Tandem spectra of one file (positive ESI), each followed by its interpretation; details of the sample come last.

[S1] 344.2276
70.0654:6 72.0811:12 74.0604:7 81.0337:8[C5H5O+] 86.0966:29 89.0598:100[C4H9O2+] 90.0632:6 93.0699:6[C7H9+] 95.0856:8[C7H11+] 99.0441:9[C5H7O2+] 105.0336:7[C7H5O+] 105.0698:5[C8H9+] 116.0707:14 121.0650:6[C8H9O+] 123.0808:6[C8H11O+] 127.1121:8[C8H15O+] 129.1024:7 130.0863:5 131.8759:6 132.1023:9 133.0862:72[C6H13O3+] 134.0896:7 137.0965:7[C9H13O+] 140.0706:12 163.0754:7[C10H11O2+] 164.0789:6 177.1124:20[C8H17O4+] 187.1073:6 201.1252:5 257.9720:5 265.1443:7 265.2032:6 265.2175:5 282.1457:9 301.1393:25 327.2021:35[C14H31O8+ (NH3 lost)]
What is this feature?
Composition C14H34NO8+; not identified further. Likely class: Organooxygen compounds. (p = 1.00). tR 2.4 min.

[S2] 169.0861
67.0546:10[C5H7+] 79.0545:33[C6H7+ (C3H6O3 lost)] 81.0701:48[C6H9+ (C3H4O3 lost)] 95.0856:100[C7H11+ (C2H2O3 lost)] 96.0889:7 105.0700:23[C8H9+ (CH2O2 + H2O lost)] 109.0650:15[C7H9O+ (C2H4O2 lost)] 111.0442:6[C6H7O2+ (C3H6O lost)] 111.0806:5[C7H11O+ (C2H2O2 lost)] 123.0807:86[C8H11O+ (CH2O2 lost)] 124.0840:7 151.0755:17[C9H11O2+ (H2O lost)] 169.0860:8[C9H13O3+ (precursor)]
Best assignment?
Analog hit: Terrein | CCCC1CC(=O)C(=O)C1=O | [M+H]+ | delta +14.0157 | +CH2. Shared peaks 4, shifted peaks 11. Formula C9H12O3, [M+H]+. Probably one more CH2 (methylated form or homolog); the site is not known. Treat the relationship as a lead only. tR 2.4 min.

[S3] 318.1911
84.0445:14 95.0856:39[C7H11+] 97.0648:17[C6H9O+] 99.0442:23[C5H7O2+] 101.0598:16[C5H9O2+] 107.0856:13[C8H11+] 109.0649:18[C7H9O+] 113.0599:17[C6H9O2+] 115.0756:20[C6H11O2+] 116.0709:19 119.0858:28[C9H11+] 121.1015:13[C9H13+] 123.0807:19[C8H11O+] 135.0806:14[C9H11O+] 147.1168:12[C11H15+] 157.1012:12[C12H13+] 158.0449:34[C6H8NO4+] 159.1169:60[C12H15+] 161.1326:14[C12H17+] 175.1483:39[C13H19+] 186.0401:29 191.1435:12[C13H19O+] 201.1279:16[C14H17O+] 203.1436:37[C14H19O+] 204.0506:27[C7H10NO6+] 205.1225:18[C13H17O2+] 219.1133:13 219.1380:73[C14H19O2+ (CH9NO4 lost)] 221.1537:16[C14H21O2+ (CH7NO4 lost)] 237.1489:24[C14H21O3+ (CH7NO3 lost)] 247.1330:51[C15H19O3+ (H9NO3 lost)] 265.1436:58[C15H21O4+ (2 H2O + NH3 lost)] 266.1465:12 267.1592:13 283.1541:100[C15H23O5+ (H2O + NH3 lost)] 284.1574:13
Best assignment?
Composition C15H28NO6+; not identified further. (p = 0.97). tR 2.4 min.

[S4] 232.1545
81.0702:10[C6H9+] 93.0699:12[C7H9+] 95.0857:14[C7H11+] 97.0649:17[C6H9O+] 99.0440:13[C5H7O2+] 107.0855:14[C8H11+] 111.0807:52[C7H11O+] 123.0807:24[C8H11O+] 125.0599:38[C7H9O2+] 133.1015:16[C10H13+ (CH9NO4 lost)] 137.0964:15[C9H13O+ (C2H9NO3 lost)] 138.0917:31 139.0757:100[C8H11O2+ (C3H11NO2 lost)] 151.0755:22[C9H11O2+ (C2H11NO2 lost)] 151.1119:15[C10H15O+ (CH7NO3 lost)] 153.0911:10[C9H13O2+ (C2H9NO2 lost)] 154.1231:11[C9H16NO+ (C2H6O3 lost)] 156.1020:22[C8H14NO2+ (C3H8O2 lost)] 157.0860:44[C8H13O3+ (C3H9NO lost)] 163.0755:14 167.0705:57 169.0862:14[C9H13O3+ (C2H9NO lost)] 170.1176:64[C9H16NO2+ (C2H6O2 lost)] 171.1014:10[C9H15O3+ (C2H7NO lost)] 172.1334:31[C9H18NO2+ (C2H4O2 lost)] 179.1068:17[C11H15O2+ (2 H2O + NH3 lost)] 185.0812:16 187.0968:17[C9H15O4+ (C2H7N lost)] 188.1287:11[C9H18NO3+ (C2H4O lost)] 197.1176:17[C11H17O3+ (H2O + NH3 lost)] 199.0969:35 215.1184:9 215.1279:10[C11H19O4+ (NH3 lost)] 216.1600:13 217.1073:82 232.1544:26[C11H22NO4+ (precursor)]
What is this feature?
Composition C11H22NO4+; not identified further. (p = 1.00). tR 2.3 min.

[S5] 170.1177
55.0547:22[C4H7+] 67.0546:18[C5H7+] 69.0702:33[C5H9+] 71.0494:82[C4H7O+ (C5H9NO lost)] 72.0447:16 79.0545:26[C6H7+ (C3H9NO2 lost)] 81.0701:37[C6H9+ (C3H7NO2 lost)] 83.0493:14[C5H7O+ (C4H9NO lost)] 83.0856:25[C6H11+ (C3H5NO2 lost)] 85.0649:54[C5H9O+ (C4H7NO lost)] 88.9527:31 89.0709:21 93.0698:38[C7H9+ (C2H7NO2 lost)] 95.0492:19[C6H7O+ (C3H9NO lost)] 95.0856:51[C7H11+ (C2H5NO2 lost)] 97.0649:27[C6H9O+ (C3H7NO lost)] 97.1012:15[C7H13+ (C2H3NO2 lost)] 99.0442:19[C5H7O2+ (C4H9N lost)] 107.0856:96[C8H11+ (CH5NO2 lost)] 109.0649:47[C7H9O+ (C2H7NO lost)] 109.1013:21[C8H13+ (CH3NO2 lost)] 110.0601:84 110.0966:38 111.0442:35[C6H7O2+ (C3H9N lost)] 111.0806:77[C7H11O+ (C2H5NO lost)] 123.0806:55[C8H11O+ (CH5NO lost)] 124.0837:19 125.0963:100[C8H13O+ (CH3NO lost)] 130.9667:17 135.0806:14[C9H11O+ (H2O + NH3 lost)] 138.0916:67 140.1074:28 143.1069:58[C8H15O2+ (HCN lost)] 148.9771:28 153.0911:55[C9H13O2+ (NH3 lost)] 170.1177:78[C9H16NO2+ (precursor)]
Which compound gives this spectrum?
Composition C9H16NO2+; not identified further. (p = 1.00). tR 2.3 min.

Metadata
Organism: Homo sapiens
MS platform: Q Exactive
Study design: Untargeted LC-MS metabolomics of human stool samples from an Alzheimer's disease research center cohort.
This injection: material: stool
Dataset: U19 Stanford ADRC Samples
